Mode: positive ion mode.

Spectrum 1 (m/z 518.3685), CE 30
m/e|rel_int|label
88.112|20|
95.085|23|
117.054|35|
159.065|999|C7H11O4+
265.252|82|C18H33O+
381.300|631|C23H41O4+
382.303|39|
Interpretation: The ion is C27H52NO8+. Observed at 241 s.

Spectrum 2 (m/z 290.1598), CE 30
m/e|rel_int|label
63.897|243|
100.992|219|
101.060|264|C5H9O2+
127.075|446|C7H11O2+
169.085|999|C9H13O3+
210.177|206|
227.129|583|
Interpretation: The ion is C13H24NO6+. Observed at 243 s.

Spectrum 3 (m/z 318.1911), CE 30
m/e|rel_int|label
97.065|967|C6H9O+
99.044|999|C5H7O2+
101.059|444|C5H9O2+
123.080|430|C8H11O+
157.085|512|C8H13O3+
Interpretation: The ion is C15H28NO6+. Observed at 241 s.

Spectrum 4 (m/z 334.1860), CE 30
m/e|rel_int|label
75.068|318|
95.085|459|C7H11+
97.065|999|C6H9O+
101.060|464|C5H9O2+
113.060|721|C6H9O2+
115.075|307|C6H11O2+
131.069|345|
169.085|416|C9H13O3+
Interpretation: The ion is C15H28NO7+. Observed at 245 s.

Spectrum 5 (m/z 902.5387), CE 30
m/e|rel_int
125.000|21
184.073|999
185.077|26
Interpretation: No confident match or formula. Observed at 234 s.

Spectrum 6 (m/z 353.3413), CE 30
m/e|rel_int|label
69.070|658|C5H9+
83.085|332|C6H11+
95.086|442|C7H11+
97.101|475|C7H13+
109.101|761|C8H13+
111.117|583|C8H15+
123.117|999|C9H15+
137.133|479|C10H17+
151.148|374|C11H19+
Interpretation: C23H45O2+; most likely C23H44O2 as [M+H]+. No structure assigned. Observed at 249 s.

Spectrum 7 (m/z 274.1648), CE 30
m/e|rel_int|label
111.080|545|C7H11O+
113.060|581|C6H9O2+
114.081|550|
193.122|999|C12H17O2+
221.117|859|C13H17O3+
239.130|892|
257.135|567|
271.714|534|
Interpretation: C13H24NO5+; most likely C13H20O5 as [M+NH4]+. No structure assigned. Observed at 247 s.

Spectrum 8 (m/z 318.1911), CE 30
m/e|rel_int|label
58.025|292|
61.053|290|
97.065|533|C6H9O+
99.044|999|C5H7O2+
101.060|579|C5H9O2+
113.059|566|C6H9O2+
115.076|343|
157.086|664|C8H13O3+
171.168|268|
Interpretation: The ion is C15H28NO6+. Observed at 235 s.

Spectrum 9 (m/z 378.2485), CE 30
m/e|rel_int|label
57.034|870|C3H5O+
71.049|724|C4H7O+
74.096|591|C4H12N+
76.094|624|
85.028|718|C4H5O2+
97.064|698|C6H9O+
99.044|999|C5H7O2+
101.059|612|C5H9O2+
Interpretation: The ion is C18H36NO7+. Observed at 244 s.

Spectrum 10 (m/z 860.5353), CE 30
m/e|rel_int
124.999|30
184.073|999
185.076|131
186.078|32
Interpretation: Unassigned. Observed at 249 s.

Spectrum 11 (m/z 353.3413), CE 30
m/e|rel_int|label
57.070|287|C4H9+
69.070|687|C5H9+
71.086|254|C5H11+
83.085|798|C6H11+
95.086|482|C7H11+
97.065|311|C6H9O+
97.101|790|C7H13+
109.101|999|C8H13+
111.117|731|C8H15+
123.080|296|C8H11O+
123.117|804|C9H15+
127.112|264|C8H15O+
137.132|343|C10H17+
151.148|538|C11H19+
Interpretation: C23H45O2+; most likely C23H44O2 as [M+H]+. No structure assigned. Observed at 243 s.

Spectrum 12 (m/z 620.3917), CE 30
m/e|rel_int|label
88.112|45|C5H14N+
95.085|66|C7H11+
97.064|65|C6H9O+
184.073|999|C5H15NO4P+
293.136|42|
471.685|45|
479.374|123|
Interpretation: The ion is C31H59NO9P+. Observed at 233 s.

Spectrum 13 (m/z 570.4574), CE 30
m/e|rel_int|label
88.112|307|
89.060|999|C4H9O2+
133.086|824|C6H13O3+
177.112|218|C8H17O4+
330.105|137|
371.228|340|C16H35O9+
431.002|141|
444.227|147|
471.423|133|
480.957|156|
Interpretation: The ion is C29H64NO9+. Observed at 244 s.

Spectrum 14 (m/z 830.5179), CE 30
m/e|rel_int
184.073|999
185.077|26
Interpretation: Unknown. Observed at 234 s.

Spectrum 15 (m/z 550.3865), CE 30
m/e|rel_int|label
99.044|83|C5H7O2+
104.107|603|C5H14NO+
110.956|67|
184.073|999|C5H15NO4P+
219.953|56|
261.862|60|
532.377|120|
550.390|203|C28H57NO7P+ (precursor)
Interpretation: lysophosphatidylcholine; LPC 20:1; C28H56NO7P; [M+H]+. Observed at 248 s.

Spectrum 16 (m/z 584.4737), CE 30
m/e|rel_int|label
88.112|365|
89.060|911|C4H9O2+
133.086|999|C6H13O3+
177.112|234|C8H17O4+
235.196|214|
287.132|231|C10H23O9+
371.226|298|C16H35O9+
Interpretation: The ion is C30H66NO9+. Observed at 251 s.

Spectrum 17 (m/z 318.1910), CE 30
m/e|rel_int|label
97.065|999|C6H9O+
99.044|904|C5H7O2+
101.059|655|C5H9O2+
113.060|567|C6H9O2+
115.075|414|C6H11O2+
116.107|311|
157.085|395|C8H13O3+
248.857|337|
Interpretation: The ion is C15H28NO6+. Observed at 248 s.

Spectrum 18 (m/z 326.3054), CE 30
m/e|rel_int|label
62.060|999|C2H8NO+
88.112|55|C5H14N+
238.272|54|
245.959|48|
309.279|141|C20H37O2+
326.302|250|C20H40NO2+ (precursor)
Interpretation: N-acylethanolamine; NAE 18:1; C20H39NO2; [M+H]+. Observed at 239 s.

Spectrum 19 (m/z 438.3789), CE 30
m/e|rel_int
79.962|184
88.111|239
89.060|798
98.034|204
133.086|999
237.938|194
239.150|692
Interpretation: The ion is C23H52NO6+. Likely class: Organooxygen compounds. Observed at 236 s.

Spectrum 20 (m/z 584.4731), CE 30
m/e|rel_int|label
88.112|284|
89.059|981|C4H9O2+
133.086|999|C6H13O3+
177.112|212|C8H17O4+
330.311|144|
371.225|186|
407.239|128|
Interpretation: The ion is C30H66NO9+. Observed at 242 s.

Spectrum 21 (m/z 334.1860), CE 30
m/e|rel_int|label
97.065|999|C6H9O+
101.059|626|C5H9O2+
105.042|285|
113.060|749|C6H9O2+
123.081|374|C8H11O+
131.070|340|C6H11O3+
132.110|262|
173.002|262|
Interpretation: The ion is C15H28NO7+. Observed at 251 s.

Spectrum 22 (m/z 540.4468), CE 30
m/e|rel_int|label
59.060|102|
66.897|111|
85.101|122|C6H13+
88.112|221|
89.060|999|
97.066|98|
133.085|999|
152.830|96|
177.112|341|
327.202|231|
Interpretation: The ion is C28H62NO8+. Likely class: Organooxygen compounds. Observed at 240 s.

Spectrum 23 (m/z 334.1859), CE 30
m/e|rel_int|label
55.054|254|C4H7+
95.086|294|C7H11+
97.065|999|C6H9O+
99.044|357|C5H7O2+
101.059|721|C5H9O2+
109.064|345|C7H9O+
113.060|784|C6H9O2+
131.070|640|C6H11O3+
169.086|392|C9H13O3+
Interpretation: The ion is C15H28NO7+. Observed at 232 s.

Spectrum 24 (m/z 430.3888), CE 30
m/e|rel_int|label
52.056|42|
59.060|45|
85.028|54|C4H5O2+
88.112|119|C5H14N+
115.076|51|C6H11O2+
311.294|999|C20H39O2+
430.387|396|C25H52NO4+ (precursor)
Interpretation: Best ion formula, uncertain: C25H52NO4+. Observed at 232 s.

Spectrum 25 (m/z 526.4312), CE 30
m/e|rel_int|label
59.060|156|
59.952|100|
88.112|176|
89.059|999|
126.166|105|
133.086|944|
177.112|221|
184.072|123|C9H12O4+•
276.929|105|
327.201|396|C14H31O8+
Interpretation: C27H60NO8+; most likely C27H56O8 as [M+NH4]+. No structure assigned. Observed at 234 s.
Possible structures for C27H56O8 [M+NH4]+ (probability): CCCCCCCCCCCCCOCCOCCOCCOCCOCCOCCOCCO: 19% | CCCCCCCCCCCC(C)OCCOCCOCCOCCOCCOCCOCCO (in silico): 10% | not listed: 71%

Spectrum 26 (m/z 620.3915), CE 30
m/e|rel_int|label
123.117|74|C9H15+
184.073|999|C5H15NO4P+
451.341|62|C27H47O5+
479.368|77|
620.397|60|C31H59NO9P+ (precursor)
Interpretation: The ion is C31H59NO9P+. Likely class: Glycerophospholipids. Observed at 242 s.

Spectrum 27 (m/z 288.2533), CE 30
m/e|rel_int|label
88.076|569|C4H10NO+
106.086|999|C4H12NO2+
123.117|174|C9H15+
227.200|250|C14H27O2+
288.252|198|C16H34NO3+ (precursor)
Interpretation: Lauryl diethanolamide, CCCCCCCCCCCC(=O)N(CCO)CCO or a close isomer (C16H33NO3, [M+H]+). Observed at 251 s.
Possible structures for C16H33NO3 [M+H]+ (probability): Lauryl diethanolamide, CCCCCCCCCCCC(=O)N(CCO)CCO: 16% | not listed: 84%

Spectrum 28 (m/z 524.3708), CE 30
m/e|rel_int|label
86.096|62|C5H12N+
88.112|35|
102.055|101|C4H8NO2+
102.127|25|
104.107|689|C5H14NO+
184.073|999|C5H15NO4P+
258.110|23|
341.305|29|
366.269|33|
382.303|25|
404.286|34|
463.303|22|
464.306|206|
506.360|95|C26H53NO6P+
Interpretation: Level 3: LPC 18:0 | C26H54NO7P | [M+H]+. Observed at 244 s.

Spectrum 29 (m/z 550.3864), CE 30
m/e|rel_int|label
72.081|122|C4H10N+
97.064|80|C6H9O+
109.101|84|C8H13+
184.073|999|C5H15NO4P+
202.014|89|
Interpretation: The ion is C28H57NO7P+. Likely class: Glycerophospholipids. Observed at 236 s.

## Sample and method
Organism or sample type: Caenorhabditis elegans
Instrument: Thermo Orbitrap ID-X Tribrid
This injection: genotype: wild type; medium: NGM plates with OP50, 51 mM NaCl; material: whole worms (day 1 adults); method: positive mode lipidomics, C18; time: day 1 adult; chromatography: Reversed phase; Thermo Accucore Vanquish C18+ UHPLC (100 x 2.1mm, 1.5um)
Project: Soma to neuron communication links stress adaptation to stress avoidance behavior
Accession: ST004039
